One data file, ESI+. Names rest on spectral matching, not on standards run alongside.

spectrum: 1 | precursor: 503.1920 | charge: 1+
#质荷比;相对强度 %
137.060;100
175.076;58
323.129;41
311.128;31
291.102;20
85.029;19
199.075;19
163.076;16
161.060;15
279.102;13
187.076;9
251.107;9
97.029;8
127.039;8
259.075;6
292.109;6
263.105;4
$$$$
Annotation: Composition C26H31O10+; not identified further. Estimated probability 1.00. Elutes at 4.7 min.
Assigned peaks: 85.029: C4H5O2+; 97.029: C5H5O2+; 127.039: C6H7O3+; 137.060: C8H9O2+; 161.060: C10H9O2+; 163.076: C10H11O2+; 175.076: C11H11O2+; 187.076: C12H11O2+; 199.075: C13H11O2+; 251.107: C17H15O2+; 259.075: C18H11O2+; 279.102: C18H15O3+; 291.102: C19H15O3+; 311.128: C19H19O4+ (loss of C7H12O6); 323.129: C20H19O4+ (loss of C6H12O6)

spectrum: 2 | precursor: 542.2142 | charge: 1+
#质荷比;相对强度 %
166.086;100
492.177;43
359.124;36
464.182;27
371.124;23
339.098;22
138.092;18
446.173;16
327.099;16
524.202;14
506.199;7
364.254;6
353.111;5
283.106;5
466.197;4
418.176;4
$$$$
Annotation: C27H32N3O9+; most likely C27H31N3O9 as [M+H]+. No structure assigned. Estimated probability 0.98. Elutes at 4.7 min.
Assigned peaks: 138.092: C8H12NO+; 166.086: C9H12NO2+; 327.099: C17H15N2O5+; 339.098: C18H15N2O5+; 359.124: C18H19N2O6+ (loss of C9H13NO3); 371.124: C19H19N2O6+ (loss of C8H13NO3); 418.176: C24H24N3O4+ (loss of C3H8O5); 446.173: C25H24N3O5+ (loss of C2H8O4); 464.182: C25H26N3O6+ (loss of C2H6O3); 466.197: C25H28N3O6+ (loss of C2H4O3); 492.177: C26H26N3O7+ (loss of CH6O2); 524.202: C27H30N3O8+ (loss of H2O)

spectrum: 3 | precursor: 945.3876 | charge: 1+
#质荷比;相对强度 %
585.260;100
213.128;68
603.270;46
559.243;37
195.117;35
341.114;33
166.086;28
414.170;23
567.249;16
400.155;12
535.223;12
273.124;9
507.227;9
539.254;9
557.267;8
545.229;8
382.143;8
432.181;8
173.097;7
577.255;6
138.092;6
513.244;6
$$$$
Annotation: No annotation. Elutes at 4.8 min.

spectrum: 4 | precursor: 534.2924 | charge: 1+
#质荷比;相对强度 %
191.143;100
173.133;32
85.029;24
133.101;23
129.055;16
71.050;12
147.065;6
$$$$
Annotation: C25H44NO11+; most likely C25H40O11 as [M+NH4]+. No structure assigned. Estimated probability 0.99. Elutes at 4.8 min.
Assigned peaks: 71.050: C4H7O+; 85.029: C4H5O2+; 129.055: C6H9O3+; 133.101: C10H13+; 147.065: C6H11O4+; 173.133: C13H17+; 191.143: C13H19O+

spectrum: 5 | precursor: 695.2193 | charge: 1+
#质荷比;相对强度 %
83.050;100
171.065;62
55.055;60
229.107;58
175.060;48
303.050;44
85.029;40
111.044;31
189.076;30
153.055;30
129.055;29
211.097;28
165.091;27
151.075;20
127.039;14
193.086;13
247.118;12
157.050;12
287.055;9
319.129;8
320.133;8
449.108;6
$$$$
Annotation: C32H39O17+; most likely C32H38O17 as [M+H]+. No structure assigned. Estimated probability 0.94. Elutes at 4.8 min.
Assigned peaks: 55.055: C4H7+; 83.050: C5H7O+; 85.029: C4H5O2+; 111.044: C6H7O2+; 127.039: C6H7O3+; 129.055: C6H9O3+; 151.075: C9H11O2+; 153.055: C8H9O3+; 157.050: C7H9O4+; 165.091: C10H13O2+; 171.065: C8H11O4+; 175.060: C7H11O5+; 189.076: C8H13O5+; 193.086: C11H13O3+; 211.097: C11H15O4+; 229.107: C11H17O5+; 247.118: C11H19O6+; 287.055: C15H11O6+; 303.050: C15H11O7+; 449.108: C21H21O11+

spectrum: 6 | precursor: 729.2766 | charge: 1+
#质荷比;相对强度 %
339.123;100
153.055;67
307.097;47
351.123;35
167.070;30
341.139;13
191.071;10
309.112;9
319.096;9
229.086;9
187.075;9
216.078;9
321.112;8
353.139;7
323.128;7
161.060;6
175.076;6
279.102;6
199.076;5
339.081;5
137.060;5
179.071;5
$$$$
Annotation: Composition C37H45O15+; not identified further. Estimated probability 0.92. Elutes at 4.8 min.
Assigned peaks: 137.060: C8H9O2+; 153.055: C8H9O3+; 161.060: C10H9O2+; 167.070: C9H11O3+; 175.076: C11H11O2+; 179.071: C10H11O3+; 187.075: C12H11O2+; 191.071: C11H11O3+; 199.076: C13H11O2+; 229.086: C14H13O3+; 279.102: C18H15O3+; 307.097: C19H15O4+; 309.112: C19H17O4+; 319.096: C20H15O4+; 321.112: C20H17O4+; 323.128: C20H19O4+; 339.123: C20H19O5+; 341.139: C20H21O5+; 351.123: C21H19O5+; 353.139: C21H21O5+

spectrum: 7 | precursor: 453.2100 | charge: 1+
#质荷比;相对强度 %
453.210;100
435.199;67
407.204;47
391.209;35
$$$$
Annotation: C21H34NaO9+; most likely C21H34O9 as [M+Na]+. No structure assigned. Estimated probability 0.96. Elutes at 4.8 min.
Assigned peaks: 391.209: C20H32NaO6+ (loss of CH2O3); 407.204: C20H32NaO7+ (loss of CH2O2); 435.199: C21H32NaO8+ (loss of H2O); 453.210: C21H34NaO9+ precursor

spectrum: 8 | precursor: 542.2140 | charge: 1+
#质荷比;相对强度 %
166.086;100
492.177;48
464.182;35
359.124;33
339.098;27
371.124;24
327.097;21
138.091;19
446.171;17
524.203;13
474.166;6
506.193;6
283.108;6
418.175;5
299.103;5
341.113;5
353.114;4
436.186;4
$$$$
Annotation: C27H32N3O9+; most likely C27H31N3O9 as [M+H]+. No structure assigned. Estimated probability 0.99. Elutes at 4.8 min.
Assigned peaks: 138.091: C8H12NO+; 166.086: C9H12NO2+; 283.108: C16H15N2O3+; 299.103: C16H15N2O4+; 327.097: C17H15N2O5+; 339.098: C18H15N2O5+; 341.113: C18H17N2O5+; 353.114: C19H17N2O5+ (loss of C8H15NO4); 359.124: C18H19N2O6+ (loss of C9H13NO3); 371.124: C19H19N2O6+ (loss of C8H13NO3); 418.175: C24H24N3O4+ (loss of C3H8O5); 436.186: C24H26N3O5+ (loss of C3H6O4); 446.171: C25H24N3O5+ (loss of C2H8O4); 464.182: C25H26N3O6+ (loss of C2H6O3); 474.166: C26H24N3O6+ (loss of CH8O3); 492.177: C26H26N3O7+ (loss of CH6O2); 506.193: C27H28N3O7+ (loss of 2 H2O); 524.203: C27H30N3O8+ (loss of H2O)

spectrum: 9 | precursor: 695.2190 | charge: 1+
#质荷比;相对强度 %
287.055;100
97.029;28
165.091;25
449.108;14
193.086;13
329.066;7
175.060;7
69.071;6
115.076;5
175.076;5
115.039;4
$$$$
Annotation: C32H39O17+; most likely C32H38O17 as [M+H]+. No structure assigned. Estimated probability 0.94. Elutes at 4.9 min.
Assigned peaks: 69.071: C5H9+; 97.029: C5H5O2+; 115.039: C5H7O3+; 115.076: C6H11O2+; 165.091: C10H13O2+; 175.060: C7H11O5+; 175.076: C11H11O2+; 193.086: C11H13O3+; 287.055: C15H11O6+; 329.066: C17H13O7+; 449.108: C21H21O11+

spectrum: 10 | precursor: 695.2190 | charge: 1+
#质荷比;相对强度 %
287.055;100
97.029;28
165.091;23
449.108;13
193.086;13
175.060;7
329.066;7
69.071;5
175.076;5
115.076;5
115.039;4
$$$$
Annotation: C32H39O17+; most likely C32H38O17 as [M+H]+. No structure assigned. Estimated probability 0.94. Elutes at 4.9 min.
Assigned peaks: 69.071: C5H9+; 97.029: C5H5O2+; 115.039: C5H7O3+; 115.076: C6H11O2+; 165.091: C10H13O2+; 175.060: C7H11O5+; 175.076: C11H11O2+; 193.086: C11H13O3+; 287.055: C15H11O6+; 329.066: C17H13O7+; 449.108: C21H21O11+

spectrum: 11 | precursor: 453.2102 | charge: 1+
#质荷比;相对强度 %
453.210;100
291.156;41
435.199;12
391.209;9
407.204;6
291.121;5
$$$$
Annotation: C21H34NaO9+; most likely C21H34O9 as [M+Na]+. No structure assigned. Estimated probability 0.95. Elutes at 4.9 min.
Assigned peaks: 291.121: C14H20NaO5+ (loss of C7H14O4); 291.156: C15H24NaO4+ (loss of C6H10O5); 391.209: C20H32NaO6+ (loss of CH2O3); 407.204: C20H32NaO7+ (loss of CH2O2); 435.199: C21H32NaO8+ (loss of H2O); 453.210: C21H34NaO9+ precursor

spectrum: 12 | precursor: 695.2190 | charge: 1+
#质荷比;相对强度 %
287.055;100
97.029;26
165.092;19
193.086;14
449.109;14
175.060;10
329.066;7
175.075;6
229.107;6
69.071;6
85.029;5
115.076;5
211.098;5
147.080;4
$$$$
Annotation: C32H39O17+; most likely C32H38O17 as [M+H]+. No structure assigned. Likely class: Flavonoids. Estimated probability 0.94. Elutes at 4.9 min.
Assigned peaks: 69.071: C5H9+; 85.029: C4H5O2+; 97.029: C5H5O2+; 115.076: C6H11O2+; 147.080: C10H11O+; 165.092: C10H13O2+; 175.060: C7H11O5+; 175.075: C11H11O2+; 193.086: C11H13O3+; 211.098: C11H15O4+; 229.107: C11H17O5+; 287.055: C15H11O6+; 329.066: C17H13O7+; 449.109: C21H21O11+

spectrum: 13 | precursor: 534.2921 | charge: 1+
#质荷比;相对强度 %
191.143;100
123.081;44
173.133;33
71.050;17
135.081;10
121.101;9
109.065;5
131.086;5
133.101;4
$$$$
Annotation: C25H44NO11+; most likely C25H40O11 as [M+NH4]+. No structure assigned. Estimated probability 0.95. Elutes at 4.9 min.
Assigned peaks: 71.050: C4H7O+; 109.065: C7H9O+; 121.101: C9H13+; 123.081: C8H11O+; 131.086: C10H11+; 133.101: C10H13+; 135.081: C9H11O+; 173.133: C13H17+; 191.143: C13H19O+

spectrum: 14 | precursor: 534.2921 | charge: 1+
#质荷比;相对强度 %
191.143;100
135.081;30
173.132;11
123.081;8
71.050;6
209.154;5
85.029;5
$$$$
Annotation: C25H44NO11+; most likely C25H40O11 as [M+NH4]+. No structure assigned. Estimated probability 0.94. Elutes at 4.9 min.
Assigned peaks: 71.050: C4H7O+; 85.029: C4H5O2+; 123.081: C8H11O+; 135.081: C9H11O+; 173.132: C13H17+; 191.143: C13H19O+; 209.154: C13H21O2+

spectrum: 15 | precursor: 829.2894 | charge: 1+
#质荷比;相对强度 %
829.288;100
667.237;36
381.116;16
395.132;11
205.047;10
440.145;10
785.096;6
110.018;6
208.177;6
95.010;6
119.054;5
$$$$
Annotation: C39H50NaO18+; most likely C39H50O18 as [M+Na]+. No structure assigned. Estimated probability 0.95. Elutes at 4.9 min.
Assigned peaks: 95.010: C3H4NaO2+; 205.047: C9H10NaO4+; 381.116: C16H22NaO9+; 667.237: C33H40NaO13+ (loss of C6H10O5); 829.288: C39H50NaO18+ precursor
Structure candidates for C39H50O18 [M+Na]+, most likely first: COc1cc(C2OCC3C(c4cc(OC)c(OC(CO)C(O)c5cc(OC)c(OC6OC(CO)C(O)C(O)C6O)c(OC)c5)c(OC)c4)OCC23)cc(OC)c1O: 0.29; COc1cc(C(O)C(CO)Oc2c(OC)cc(C3OCC4C(c5cc(OC)c(OC6OC(CO)C(O)C(O)C6O)c(OC)c5)OCC34)cc2OC)cc(OC)c1O: 0.07; COc1cc(C2OCC3C(c4cc(OC)c(OC(CO)C(O)c5ccc(OC)c(OC6OC(CO)C(O)C(O)C6O)c5OC)c(OC)c4)OCC23)cc(OC)c1O (in silico): 0.03; none of these: 0.61

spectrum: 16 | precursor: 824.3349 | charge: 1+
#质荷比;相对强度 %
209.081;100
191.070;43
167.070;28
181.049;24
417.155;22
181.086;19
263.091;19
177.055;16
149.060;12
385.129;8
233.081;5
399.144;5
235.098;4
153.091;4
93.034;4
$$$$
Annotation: C39H54NO18+; most likely C39H50O18 as [M+NH4]+. No structure assigned. Estimated probability 0.98. Elutes at 5.0 min.
Assigned peaks: 93.034: C6H5O+; 149.060: C9H9O2+; 153.091: C9H13O2+; 167.070: C9H11O3+; 177.055: C10H9O3+; 181.049: C9H9O4+; 181.086: C10H13O3+; 191.070: C11H11O3+; 209.081: C11H13O4+; 233.081: C13H13O4+; 235.098: C13H15O4+; 263.091: C14H15O5+; 385.129: C21H21O7+; 399.144: C22H23O7+; 417.155: C22H25O8+
Structure candidates for C39H50O18 [M+NH4]+, most likely first: COc1cc(C2OCC3C(c4cc(OC)c(OC(CO)C(O)c5cc(OC)c(OC6OC(CO)C(O)C(O)C6O)c(OC)c5)c(OC)c4)OCC23)cc(OC)c1O: 0.09; COc1cc(C(O)C(CO)Oc2c(OC)cc(C3OCC4C(c5cc(OC)c(OC6OC(CO)C(O)C(O)C6O)c(OC)c5)OCC34)cc2OC)cc(OC)c1O: 0.07; none of these: 0.84

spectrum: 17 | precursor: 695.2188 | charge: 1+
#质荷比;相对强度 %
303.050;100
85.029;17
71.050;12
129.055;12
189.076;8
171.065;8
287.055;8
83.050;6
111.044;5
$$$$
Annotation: Composition C32H39O17+; not identified further. Likely class: Flavonoids. Estimated probability 0.96. Elutes at 5.0 min.
Assigned peaks: 71.050: C4H7O+; 83.050: C5H7O+; 85.029: C4H5O2+; 111.044: C6H7O2+; 129.055: C6H9O3+; 171.065: C8H11O4+; 189.076: C8H13O5+; 287.055: C15H11O6+; 303.050: C15H11O7+

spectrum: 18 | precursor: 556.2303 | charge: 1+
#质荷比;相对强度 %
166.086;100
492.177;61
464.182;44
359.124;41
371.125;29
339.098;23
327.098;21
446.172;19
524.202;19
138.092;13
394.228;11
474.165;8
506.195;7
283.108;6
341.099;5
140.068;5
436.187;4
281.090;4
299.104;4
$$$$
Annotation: C28H34N3O9+; most likely C28H33N3O9 as [M+H]+. No structure assigned. Estimated probability 0.93. Elutes at 5.1 min.
Assigned peaks: 138.092: C8H12NO+; 166.086: C9H12NO2+; 283.108: C16H15N2O3+; 299.104: C16H15N2O4+; 327.098: C17H15N2O5+; 339.098: C18H15N2O5+; 341.099: C14H17N2O8+; 359.124: C18H19N2O6+ (loss of C10H15NO3); 371.125: C19H19N2O6+ (loss of C9H15NO3); 436.187: C24H26N3O5+ (loss of C4H8O4); 446.172: C25H24N3O5+ (loss of C3H10O4); 464.182: C25H26N3O6+ (loss of C3H8O3); 474.165: C26H24N3O6+ (loss of C2H10O3); 492.177: C26H26N3O7+ (loss of C2H8O2); 506.195: C27H28N3O7+ (loss of CH6O2); 524.202: C27H30N3O8+ (loss of CH4O)

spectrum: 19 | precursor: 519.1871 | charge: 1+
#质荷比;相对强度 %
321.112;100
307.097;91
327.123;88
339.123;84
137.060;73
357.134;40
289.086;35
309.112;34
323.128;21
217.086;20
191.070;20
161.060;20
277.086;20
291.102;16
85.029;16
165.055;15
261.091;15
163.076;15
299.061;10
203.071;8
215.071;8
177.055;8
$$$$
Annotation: Composition C26H31O11+; not identified further. Estimated probability 0.98. Elutes at 5.1 min.
Assigned peaks: 85.029: C4H5O2+; 137.060: C8H9O2+; 161.060: C10H9O2+; 163.076: C10H11O2+; 165.055: C9H9O3+; 177.055: C10H9O3+; 191.070: C11H11O3+; 203.071: C12H11O3+; 215.071: C13H11O3+; 217.086: C13H13O3+; 261.091: C18H13O2+; 277.086: C18H13O3+; 291.102: C19H15O3+; 299.061: C9H15O11+; 307.097: C19H15O4+; 309.112: C19H17O4+; 321.112: C20H17O4+ (loss of C6H14O7); 323.128: C20H19O4+ (loss of C6H12O7); 327.123: C19H19O5+ (loss of C7H12O6); 339.123: C20H19O5+ (loss of C6H12O6); 357.134: C20H21O6+ (loss of C6H10O5)

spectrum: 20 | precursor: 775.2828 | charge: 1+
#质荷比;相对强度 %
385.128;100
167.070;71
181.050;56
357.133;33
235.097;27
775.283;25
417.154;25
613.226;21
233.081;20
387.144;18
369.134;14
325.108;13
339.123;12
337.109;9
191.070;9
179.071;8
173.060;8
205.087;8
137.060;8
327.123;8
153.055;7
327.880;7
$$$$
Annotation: Composition C38H47O17+; not identified further. Estimated probability 0.97. Elutes at 5.1 min.
Assigned peaks: 137.060: C8H9O2+; 153.055: C8H9O3+; 167.070: C9H11O3+; 173.060: C11H9O2+; 179.071: C10H11O3+; 181.050: C9H9O4+; 191.070: C11H11O3+; 233.081: C13H13O4+; 235.097: C13H15O4+; 325.108: C19H17O5+; 327.123: C19H19O5+; 337.109: C20H17O5+; 339.123: C20H19O5+; 357.133: C20H21O6+; 369.134: C21H21O6+; 385.128: C21H21O7+; 387.144: C21H23O7+; 417.154: C22H25O8+; 613.226: C32H37O12+ (loss of C6H10O5); 775.283: C38H47O17+ precursor

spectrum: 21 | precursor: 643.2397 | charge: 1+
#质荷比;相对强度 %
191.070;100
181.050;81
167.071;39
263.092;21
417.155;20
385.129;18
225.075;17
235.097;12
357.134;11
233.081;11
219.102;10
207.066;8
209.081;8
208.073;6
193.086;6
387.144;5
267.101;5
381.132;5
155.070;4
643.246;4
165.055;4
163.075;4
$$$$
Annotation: Putatively HDPP-syringaresinol (C33H38O13, [M+H]+): c1(OC)cc(C2OCC3C(c4cc(OC)c(OC(CO)C(=O)c5cc(OC)c(O)c(OC)c5)c(OC)c4)OCC23)cc(OC)c1O. Elutes at 5.1 min.
Assigned peaks: 155.070: C8H11O3+; 163.075: C10H11O2+; 165.055: C9H9O3+; 167.071: C9H11O3+; 181.050: C9H9O4+; 191.070: C11H11O3+; 193.086: C11H13O3+; 207.066: C11H11O4+; 209.081: C11H13O4+; 219.102: C13H15O3+; 225.075: C11H13O5+; 233.081: C13H13O4+; 235.097: C13H15O4+; 263.092: C14H15O5+; 267.101: C17H15O3+; 357.134: C20H21O6+; 385.129: C21H21O7+; 417.155: C22H25O8+; 643.246: C33H39O13+ precursor

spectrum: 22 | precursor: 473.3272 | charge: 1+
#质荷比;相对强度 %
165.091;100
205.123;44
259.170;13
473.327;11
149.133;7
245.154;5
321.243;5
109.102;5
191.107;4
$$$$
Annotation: Composition C29H45O5+; not identified further. Estimated probability 0.94. Elutes at 5.2 min.
Assigned peaks: 109.102: C8H13+; 149.133: C11H17+; 165.091: C10H13O2+; 191.107: C12H15O2+; 205.123: C13H17O2+; 245.154: C16H21O2+; 259.170: C17H23O2+; 321.243: C20H33O3+ (loss of C9H12O2); 473.327: C29H45O5+ precursor

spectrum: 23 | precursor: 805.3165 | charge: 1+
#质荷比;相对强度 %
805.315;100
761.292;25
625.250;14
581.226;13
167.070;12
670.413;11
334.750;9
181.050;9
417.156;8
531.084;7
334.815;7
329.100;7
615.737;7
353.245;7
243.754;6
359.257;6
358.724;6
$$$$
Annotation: Not annotated. Elutes at 5.2 min.

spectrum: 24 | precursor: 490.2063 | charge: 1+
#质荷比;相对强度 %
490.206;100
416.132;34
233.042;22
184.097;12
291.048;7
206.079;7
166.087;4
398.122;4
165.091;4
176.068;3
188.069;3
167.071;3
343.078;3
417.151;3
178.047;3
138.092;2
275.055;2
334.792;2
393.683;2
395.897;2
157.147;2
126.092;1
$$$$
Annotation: Unassigned. Elutes at 5.3 min.

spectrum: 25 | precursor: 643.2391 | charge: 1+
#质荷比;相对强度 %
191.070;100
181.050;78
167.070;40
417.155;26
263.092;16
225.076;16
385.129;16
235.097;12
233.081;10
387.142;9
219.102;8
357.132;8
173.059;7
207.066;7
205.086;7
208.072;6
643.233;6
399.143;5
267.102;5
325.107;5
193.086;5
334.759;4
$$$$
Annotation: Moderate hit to HDPP-syringaresinol, O=C(c1cc(OC)c(O)c(OC)c1)C(CO)Oc1c(OC)cc(C2OCC3C(c4cc(OC)c(O)c(OC)c4)OCC23)cc1OC; C33H38O13 as [M+H]+. The formula is firmer than the structure. Elutes at 5.3 min.
Assigned peaks: 167.070: C9H11O3+; 173.059: C11H9O2+; 181.050: C9H9O4+; 191.070: C11H11O3+; 193.086: C11H13O3+; 205.086: C12H13O3+; 207.066: C11H11O4+; 219.102: C13H15O3+; 225.076: C11H13O5+; 233.081: C13H13O4+; 235.097: C13H15O4+; 263.092: C14H15O5+; 267.102: C17H15O3+; 325.107: C19H17O5+; 357.132: C20H21O6+; 385.129: C21H21O7+; 399.143: C22H23O7+; 417.155: C22H25O8+; 643.233: C33H39O13+ precursor

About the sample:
Sample origin: Arnoglossum plantagineum
MS platform: Orbitrap Fusion
Sample: setting: botanical garden, adult live plants; material: leaf
Project: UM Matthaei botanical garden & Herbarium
